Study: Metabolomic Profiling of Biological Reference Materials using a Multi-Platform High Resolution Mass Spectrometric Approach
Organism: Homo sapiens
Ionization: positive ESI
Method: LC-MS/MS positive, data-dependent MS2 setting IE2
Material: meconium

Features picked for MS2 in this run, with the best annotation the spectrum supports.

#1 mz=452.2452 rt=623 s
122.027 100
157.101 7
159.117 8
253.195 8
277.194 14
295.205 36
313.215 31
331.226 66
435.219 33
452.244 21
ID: Tentative composition C24H38NO5S+.
Assigned peaks: 122.027: C3H8NO2S+; 157.101: C12H13+; 159.117: C12H15+; 253.195: C19H25+; 277.194: C21H25+; 295.205: C21H27O+; 313.215: C21H29O2+; 331.226: C21H31O3+; 435.219: C24H35O5S+; 452.244: precursor

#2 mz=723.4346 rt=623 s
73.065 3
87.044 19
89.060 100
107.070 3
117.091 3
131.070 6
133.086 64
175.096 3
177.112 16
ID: C32H66O17, seen as [M+H]+; assigned to HO-PEG16-OH, OCCOCCOCCOCCOCCOCCOCCOCCOCCOCCOCCOCCOCCOCCOCCOCCO. Class: Organooxygen compounds.
Possible structures for C32H66O17 [M+H]+ (probability): 95% HO-PEG16-OH, OCCOCCOCCOCCOCCOCCOCCOCCOCCOCCOCCOCCOCCOCCOCCOCCO; 5% none of these
Assigned peaks: 87.044: C4H7O2+; 89.060: C4H9O2+; 131.070: C6H11O3+; 133.086: C6H13O3+; 177.112: C8H17O4+

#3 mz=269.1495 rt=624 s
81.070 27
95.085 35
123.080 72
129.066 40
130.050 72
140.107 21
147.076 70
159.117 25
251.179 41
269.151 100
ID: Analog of FA 10:1 amide of glutamine; mass difference -30.0470, -C2H6. Formula C13H20N2O4, [M+H]+. Treat the relationship as a lead only.
Assigned peaks: 81.070: C6H9+; 95.085: C7H11+; 123.080: C8H11O+; 129.066: C5H9N2O2+; 130.050: C5H8NO3+; 140.107: C8H14NO+; 147.076: C5H11N2O3+; 159.117: C12H15+; 269.151: precursor

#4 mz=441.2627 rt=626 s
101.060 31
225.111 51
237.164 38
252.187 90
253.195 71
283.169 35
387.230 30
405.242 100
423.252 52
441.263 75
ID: The ion is C27H37O5+.
Assigned peaks: 101.060: C5H9O2+; 225.111: C12H17O4+; 237.164: C18H21+; 252.187: C19H24+•; 253.195: C19H25+; 283.169: C19H23O2+; 405.242: C27H33O3+; 423.252: C27H35O4+; 441.263: precursor

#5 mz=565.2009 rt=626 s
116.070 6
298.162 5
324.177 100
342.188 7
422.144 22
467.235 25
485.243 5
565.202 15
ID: No annotation.

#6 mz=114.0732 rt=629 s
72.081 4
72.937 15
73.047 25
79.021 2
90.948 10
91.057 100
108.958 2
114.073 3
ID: Unassigned.

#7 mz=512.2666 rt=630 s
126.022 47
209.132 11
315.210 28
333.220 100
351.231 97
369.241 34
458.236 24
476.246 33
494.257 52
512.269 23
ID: The ion is C26H42NO7S+.
Assigned peaks: 126.022: C2H8NO3S+; 209.132: C16H17+; 315.210: C24H27+; 333.220: C24H29O+; 351.231: C24H31O2+; 369.241: C24H33O3+; 458.236: C26H36NO4S+; 476.246: C26H38NO5S+; 494.257: C26H40NO6S+; 512.269: precursor

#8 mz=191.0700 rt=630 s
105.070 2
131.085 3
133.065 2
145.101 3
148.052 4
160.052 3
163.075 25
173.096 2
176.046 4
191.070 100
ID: The ion is C11H11O3+.
Assigned peaks: 105.070: C8H9+; 133.065: C9H9O+; 148.052: C9H8O2+•; 160.052: C10H8O2+•; 163.075: C10H11O2+; 176.046: C10H8O3+•; 191.070: precursor

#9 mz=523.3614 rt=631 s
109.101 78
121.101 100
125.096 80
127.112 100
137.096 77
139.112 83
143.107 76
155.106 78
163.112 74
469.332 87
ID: The ion is C30H51O7+.
Assigned peaks: 109.101: C8H13+; 121.101: C9H13+; 125.096: C8H13O+; 127.112: C8H15O+; 137.096: C9H13O+; 139.112: C9H15O+; 143.107: C8H15O2+; 155.106: C9H15O2+; 163.112: C11H15O+; 469.332: C30H45O4+

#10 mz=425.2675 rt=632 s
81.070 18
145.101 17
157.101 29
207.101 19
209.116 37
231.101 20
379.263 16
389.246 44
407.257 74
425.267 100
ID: The ion is C27H37O4+.
Assigned peaks: 81.070: C6H9+; 145.101: C11H13+; 157.101: C12H13+; 207.101: C12H15O3+; 209.116: C12H17O3+; 231.101: C14H15O3+; 379.263: C26H35O2+; 389.246: C27H33O2+; 407.257: C27H35O3+; 425.267: precursor

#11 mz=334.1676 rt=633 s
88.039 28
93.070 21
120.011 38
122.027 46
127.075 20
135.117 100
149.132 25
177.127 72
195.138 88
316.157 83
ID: Tentative composition C15H28NO5S+.
Assigned peaks: 88.039: C3H6NO2+; 93.070: C7H9+; 120.011: C3H6NO2S+; 122.027: C3H8NO2S+; 127.075: C7H11O2+; 135.117: C10H15+; 149.132: C11H17+; 177.127: C12H17O+; 195.138: C12H19O2+; 316.157: C15H26NO4S+

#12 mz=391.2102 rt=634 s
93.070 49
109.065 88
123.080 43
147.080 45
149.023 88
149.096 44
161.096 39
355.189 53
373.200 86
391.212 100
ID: The ion is C22H31O6+.
Assigned peaks: 93.070: C7H9+; 109.065: C7H9O+; 123.080: C8H11O+; 147.080: C10H11O+; 149.023: C8H5O3+; 149.096: C10H13O+; 161.096: C11H13O+; 355.189: C22H27O4+; 373.200: C22H29O5+; 391.212: precursor

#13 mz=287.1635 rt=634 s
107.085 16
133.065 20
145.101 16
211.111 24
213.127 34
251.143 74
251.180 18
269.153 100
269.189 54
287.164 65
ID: The ion is C18H23O3+.
Assigned peaks: 107.085: C8H11+; 133.065: C9H9O+; 145.101: C11H13+; 211.111: C15H15O+; 213.127: C15H17O+; 251.143: C18H19O+; 269.153: C18H21O2+; 287.164: precursor

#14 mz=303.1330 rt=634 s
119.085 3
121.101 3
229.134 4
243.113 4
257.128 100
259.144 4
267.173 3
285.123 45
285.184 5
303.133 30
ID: Likely formula C16H18N2O4 ([M+H]+, ion C16H19N2O4+).
Possible structures for C16H18N2O4 [M+H]+ (probability): 10% C=CC1=C(C)C(=CC2=C(C)C(CCC(=O)O)C(=O)N2)NC1=O; 7% CCC1=C(C)C(=O)NC1=CC1=NC(=O)C(CCC(=O)O)=C1C (in silico); 83% none of these
Assigned peaks: 243.113: C14H15N2O2+; 257.128: C15H17N2O2+; 285.123: C16H17N2O3+; 303.133: precursor

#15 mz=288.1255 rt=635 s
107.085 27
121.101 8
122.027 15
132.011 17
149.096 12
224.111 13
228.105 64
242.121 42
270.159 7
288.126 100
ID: Likely formula C13H21NO4S ([M+H]+, ion C13H22NO4S+). Class: Carboxylic acids and derivatives.
Assigned peaks: 107.085: C8H11+; 121.101: C9H13+; 122.027: C3H8NO2S+; 132.011: C4H6NO2S+; 149.096: C10H13O+; 224.111: C12H18NOS+; 228.105: C11H18NO2S+; 242.121: C12H20NO2S+; 288.126: precursor

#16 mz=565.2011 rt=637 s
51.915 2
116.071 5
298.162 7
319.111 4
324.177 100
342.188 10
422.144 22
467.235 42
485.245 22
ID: No annotation.

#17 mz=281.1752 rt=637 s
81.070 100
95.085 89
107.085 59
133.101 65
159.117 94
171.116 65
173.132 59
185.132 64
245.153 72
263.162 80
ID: Level 4: C16H25O4+.
Assigned peaks: 81.070: C6H9+; 95.085: C7H11+; 107.085: C8H11+; 133.101: C10H13+; 159.117: C12H15+; 171.116: C13H15+; 173.132: C13H17+; 185.132: C14H17+; 245.153: C16H21O2+

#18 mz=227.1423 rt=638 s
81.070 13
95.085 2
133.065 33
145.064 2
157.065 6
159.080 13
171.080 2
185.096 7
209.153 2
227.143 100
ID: The ion is C16H19O+.
Assigned peaks: 81.070: C6H9+; 95.085: C7H11+; 133.065: C9H9O+; 145.064: C10H9O+; 157.065: C11H9O+; 159.080: C11H11O+; 171.080: C12H11O+; 185.096: C13H13O+; 227.143: precursor

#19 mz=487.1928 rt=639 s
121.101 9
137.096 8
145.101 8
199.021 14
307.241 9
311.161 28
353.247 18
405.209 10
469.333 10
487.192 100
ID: Likely formula C24H32O9 ([M+Na]+, ion C24H32NaO9+).
Possible structures for C24H32O9 [M+Na]+ (probability): 9% 16-Glucuronide-estriol, CC12CCC3c4ccc(O)cc4CCC3C1CC(OC1OC(C(=O)O)C(O)C(O)C1O)C2O; 9% estriol 3-glucuronide, CC12CCC3c4ccc(OC5OC(C(=O)O)C(O)C(O)C5O)cc4CCC3C1CC(O)C2O; 8% 16alpha,17alpha-estriol 17-O-(beta-glucuronate), CC12CCC3c4ccc(O)cc4CCC3C1CC(O)C2OC1OC(C(=O)O)C(O)C(O)C1O; 74% none of these
Assigned peaks: 121.101: C9H13+; 137.096: C9H13O+; 145.101: C11H13+; 199.021: C6H8NaO6+; 311.161: C18H24NaO3+; 487.192: precursor

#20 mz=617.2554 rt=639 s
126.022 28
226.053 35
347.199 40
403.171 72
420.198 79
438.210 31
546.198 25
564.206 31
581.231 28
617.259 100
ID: The ion is C28H45N2O9S2+. This ion alone may not settle the call.
Assigned peaks: 126.022: C2H8NO3S+; 226.053: C10H12NO3S+; 347.199: C16H31N2O4S+; 420.198: C26H30NO2S+; 438.210: C26H32NO3S+; 546.198: C28H36NO6S2+; 564.206: C28H38NO7S2+; 617.259: precursor

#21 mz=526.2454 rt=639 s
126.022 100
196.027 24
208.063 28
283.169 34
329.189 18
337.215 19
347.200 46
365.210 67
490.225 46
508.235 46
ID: Tentative composition C26H40NO8S+.
Assigned peaks: 126.022: C2H8NO3S+; 196.027: C5H10NO5S+; 208.063: C7H14NO4S+; 283.169: C19H23O2+; 329.189: C24H25O+; 337.215: C23H29O2+; 347.200: C24H27O2+; 365.210: C24H29O3+; 490.225: C26H36NO6S+; 508.235: C26H38NO7S+

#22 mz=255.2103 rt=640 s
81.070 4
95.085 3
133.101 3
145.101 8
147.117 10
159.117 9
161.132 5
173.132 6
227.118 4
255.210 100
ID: The ion is C19H27+.
Assigned peaks: 81.070: C6H9+; 95.085: C7H11+; 133.101: C10H13+; 145.101: C11H13+; 147.117: C11H15+; 159.117: C12H15+; 161.132: C12H17+; 173.132: C13H17+; 255.210: precursor

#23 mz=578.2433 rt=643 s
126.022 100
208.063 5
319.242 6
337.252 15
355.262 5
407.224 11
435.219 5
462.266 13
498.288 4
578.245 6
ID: The ion is C26H44NO9S2+.
Assigned peaks: 126.022: C2H8NO3S+; 208.063: C7H14NO4S+; 319.242: C24H31+; 337.252: C24H33O+; 355.262: C24H35O2+; 407.224: C23H35O4S+; 435.219: C24H35O5S+; 498.288: C26H44NO6S+; 578.245: precursor

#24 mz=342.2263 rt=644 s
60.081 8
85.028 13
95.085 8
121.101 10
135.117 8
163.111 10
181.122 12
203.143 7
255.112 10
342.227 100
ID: acylcarnitine; CAR 11:2;O; C18H31NO5; [M+H]+. Only the carbons, unsaturation and extra oxygens of the chain are known.
Assigned peaks: 60.081: C3H10N+; 85.028: C4H5O2+; 95.085: C7H11+; 121.101: C9H13+; 135.117: C10H15+; 163.111: C11H15O+; 181.122: C11H17O2+; 342.227: precursor

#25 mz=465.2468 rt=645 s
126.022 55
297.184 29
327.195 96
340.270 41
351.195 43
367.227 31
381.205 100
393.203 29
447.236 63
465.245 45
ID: The ion is C25H37O8+.
Possible structures for C25H36O8 [M+H]+ (probability): 7% Chagreslactone, COC12CC3C(C(C)C1=CC(=O)O2)C(O)C(OC(C)=O)C1C(C)(COC(C)=O)CCCC31C; 4% COC12CC3C(CCC4(O)C(C)(C)CC(OC(C)=O)C(OC(C)=O)C34C)C(C)C1=CC(=O)O2; 89% none of these
Assigned peaks: 297.184: C20H25O2+; 327.195: C21H27O3+; 351.195: C23H27O3+; 367.227: C24H31O3+; 381.205: C24H29O4+; 447.236: C25H35O7+; 465.245: precursor

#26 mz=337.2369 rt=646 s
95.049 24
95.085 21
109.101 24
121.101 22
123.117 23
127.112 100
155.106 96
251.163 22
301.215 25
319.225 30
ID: The ion is C20H33O4+.
Assigned peaks: 95.049: C6H7O+; 95.085: C7H11+; 109.101: C8H13+; 121.101: C9H13+; 123.117: C9H15+; 127.112: C8H15O+; 155.106: C9H15O2+; 251.163: C15H23O3+; 301.215: C20H29O2+

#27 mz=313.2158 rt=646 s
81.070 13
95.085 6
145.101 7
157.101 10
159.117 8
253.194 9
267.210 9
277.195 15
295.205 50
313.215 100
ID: The ion is C21H29O2+.
Assigned peaks: 81.070: C6H9+; 95.085: C7H11+; 145.101: C11H13+; 157.101: C12H13+; 159.117: C12H15+; 253.194: C19H25+; 267.210: C20H27+; 277.195: C21H25+; 295.205: C21H27O+; 313.215: precursor

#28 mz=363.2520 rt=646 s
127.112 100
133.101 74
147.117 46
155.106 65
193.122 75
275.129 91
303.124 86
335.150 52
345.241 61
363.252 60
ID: The ion is C22H35O4+.
Assigned peaks: 127.112: C8H15O+; 133.101: C10H13+; 147.117: C11H15+; 155.106: C9H15O2+; 193.122: C12H17O2+; 345.241: C22H33O3+; 363.252: precursor

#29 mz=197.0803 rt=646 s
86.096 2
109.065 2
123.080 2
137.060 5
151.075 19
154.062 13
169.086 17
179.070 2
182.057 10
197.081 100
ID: Level 4: C10H13O4+.
Assigned peaks: 109.065: C7H9O+; 123.080: C8H11O+; 137.060: C8H9O2+; 151.075: C9H11O2+; 154.062: C8H10O3+•; 169.086: C9H13O3+; 179.070: C10H11O3+; 182.057: C9H10O4+•; 197.081: precursor

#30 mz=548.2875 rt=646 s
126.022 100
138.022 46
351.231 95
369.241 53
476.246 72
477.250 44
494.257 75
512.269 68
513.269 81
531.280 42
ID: The ion is C26H46NO9S+.
Assigned peaks: 126.022: C2H8NO3S+; 138.022: C3H8NO3S+; 351.231: C24H31O2+; 369.241: C24H33O3+; 476.246: C26H38NO5S+; 477.250: C23H41O8S+; 494.257: C26H40NO6S+
